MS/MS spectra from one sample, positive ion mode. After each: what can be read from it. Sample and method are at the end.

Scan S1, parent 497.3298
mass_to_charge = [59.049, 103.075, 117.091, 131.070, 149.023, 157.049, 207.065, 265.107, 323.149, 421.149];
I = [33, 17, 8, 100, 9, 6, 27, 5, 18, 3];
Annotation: Best ion formula, uncertain: C24H49O10+. Eluted at 12.8 min.
Peaks: 265.107 C14H17O5+; 207.065 C11H11O4+; 157.049 C7H9O4+; 149.023 C8H5O3+; 131.070 C6H11O3+; 117.091 C6H13O2+; 103.075 C5H11O2+; 59.049 C3H7O+

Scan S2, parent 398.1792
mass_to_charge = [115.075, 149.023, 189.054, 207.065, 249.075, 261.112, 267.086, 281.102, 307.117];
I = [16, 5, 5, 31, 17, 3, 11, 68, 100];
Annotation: C19H28NO8+; most likely C19H24O8 as [M+NH4]+. No structure assigned. Eluted at 12.8 min.
Peaks: 307.117 C16H19O6+; 281.102 C14H17O6+; 267.086 C13H15O6+; 249.075 C13H13O5+; 207.065 C11H11O4+; 189.054 C11H9O3+; 149.023 C8H5O3+; 115.075 C6H11O2+

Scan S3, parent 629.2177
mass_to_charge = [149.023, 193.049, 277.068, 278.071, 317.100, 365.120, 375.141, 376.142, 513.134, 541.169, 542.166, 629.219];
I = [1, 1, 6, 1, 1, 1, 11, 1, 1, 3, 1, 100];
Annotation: C30H38NaO13+; most likely C30H38O13 as [M+Na]+. No structure assigned. Eluted at 12.8 min.
Peaks: 629.219 precursor; 541.169 C28H29O11+; 513.134 C24H26NaO11+; 375.141 C18H24NaO7+; 365.120 C16H22NaO8+; 277.068 C12H14NaO6+; 193.049 C10H9O4+; 149.023 C8H5O3+

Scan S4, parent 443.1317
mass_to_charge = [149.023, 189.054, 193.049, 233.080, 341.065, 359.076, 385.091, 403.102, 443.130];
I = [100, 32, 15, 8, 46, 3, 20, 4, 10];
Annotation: Best ion formula, uncertain: C23H23O9+. Eluted at 12.8 min.
Peaks: 443.130 precursor; 385.091 C20H17O8+; 341.065 C18H13O7+; 233.080 C13H13O4+; 193.049 C10H9O4+; 189.054 C11H9O3+; 149.023 C8H5O3+

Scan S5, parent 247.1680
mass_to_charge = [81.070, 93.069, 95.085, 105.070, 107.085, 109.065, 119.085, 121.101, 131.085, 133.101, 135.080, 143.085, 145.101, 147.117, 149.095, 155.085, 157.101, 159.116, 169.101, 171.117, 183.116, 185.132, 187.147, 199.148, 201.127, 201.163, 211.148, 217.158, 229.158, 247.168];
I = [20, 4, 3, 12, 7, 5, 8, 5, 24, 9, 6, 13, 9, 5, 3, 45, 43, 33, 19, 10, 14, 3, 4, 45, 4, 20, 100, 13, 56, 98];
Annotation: The ion is C16H23O2+. Eluted at 12.9 min.
Peaks: 247.168 precursor; 229.158 C16H21O+; 217.158 C15H21O+; 211.148 C16H19+; 201.163 C15H21+; 201.127 C14H17O+; 199.148 C15H19+; 187.147 C14H19+; 183.116 C14H15+; 171.117 C13H15+; 169.101 C13H13+; 159.116 C12H15+; 157.101 C12H13+; 147.117 C11H15+; 145.101 C11H13+; 143.085 C11H11+; 135.080 C9H11O+; 133.101 C10H13+; 131.085 C10H11+; 121.101 C9H13+; 119.085 C9H11+; 109.065 C7H9O+; 107.085 C8H11+; 105.070 C8H9+; 81.070 C6H9+

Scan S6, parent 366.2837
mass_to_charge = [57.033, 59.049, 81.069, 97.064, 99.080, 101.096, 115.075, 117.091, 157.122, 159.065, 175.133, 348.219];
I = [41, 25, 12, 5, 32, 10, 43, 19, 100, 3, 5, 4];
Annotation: C18H40NO6+; most likely C18H36O6 as [M+NH4]+. No structure assigned. Eluted at 12.9 min.
Peaks: 175.133 C9H19O3+; 157.122 C9H17O2+; 117.091 C6H13O2+; 115.075 C6H11O2+; 101.096 C6H13O+; 99.080 C6H11O+; 97.064 C6H9O+; 81.069 C6H9+; 59.049 C3H7O+; 57.033 C3H5O+
Ranked candidates for C18H36O6 [M+NH4]+: 38% C=CCOCC(C)OCC(C)OCC(C)OCC(C)OCC(C)O; 17% C=CCOC(C)COC(C)COC(C)COC(C)COC(C)CO; 16% CC1COC(C)COC(C)COC(C)COC(C)COC(C)CO1; 29% something else

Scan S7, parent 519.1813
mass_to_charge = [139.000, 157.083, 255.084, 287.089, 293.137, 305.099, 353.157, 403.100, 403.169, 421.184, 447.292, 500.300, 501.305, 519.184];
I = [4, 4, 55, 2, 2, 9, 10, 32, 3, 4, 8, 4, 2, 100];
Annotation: C24H32NaO11+; most likely C24H32O11 as [M+Na]+. No structure assigned. Class: Carboxylic acids and derivatives. Eluted at 12.9 min.
Peaks: 519.184 precursor; 421.184 C22H29O8+; 403.100 C18H20NaO9+; 353.157 C16H26NaO7+; 305.099 C14H18NaO6+; 255.084 C10H16NaO6+; 157.083 C6H14NaO3+; 139.000 C4H4NaO4+

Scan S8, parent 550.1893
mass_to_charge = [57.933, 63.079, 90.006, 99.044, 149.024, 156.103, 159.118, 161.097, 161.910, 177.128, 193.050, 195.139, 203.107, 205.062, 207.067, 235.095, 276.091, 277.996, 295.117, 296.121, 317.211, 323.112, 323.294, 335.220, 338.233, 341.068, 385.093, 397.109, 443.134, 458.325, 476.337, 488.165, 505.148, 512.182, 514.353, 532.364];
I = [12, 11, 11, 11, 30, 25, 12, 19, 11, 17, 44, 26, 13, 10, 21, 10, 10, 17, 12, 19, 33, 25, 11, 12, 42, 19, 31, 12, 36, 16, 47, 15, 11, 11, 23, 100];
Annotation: No annotation. Eluted at 13.0 min.

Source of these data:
Source given for the study: environmental samples
Acquired on: LTQ Orbitrap Elite
Run details: material: bulk seawater dissolved organic matter; extract: solid phase extraction, PPL 200 mg
Project: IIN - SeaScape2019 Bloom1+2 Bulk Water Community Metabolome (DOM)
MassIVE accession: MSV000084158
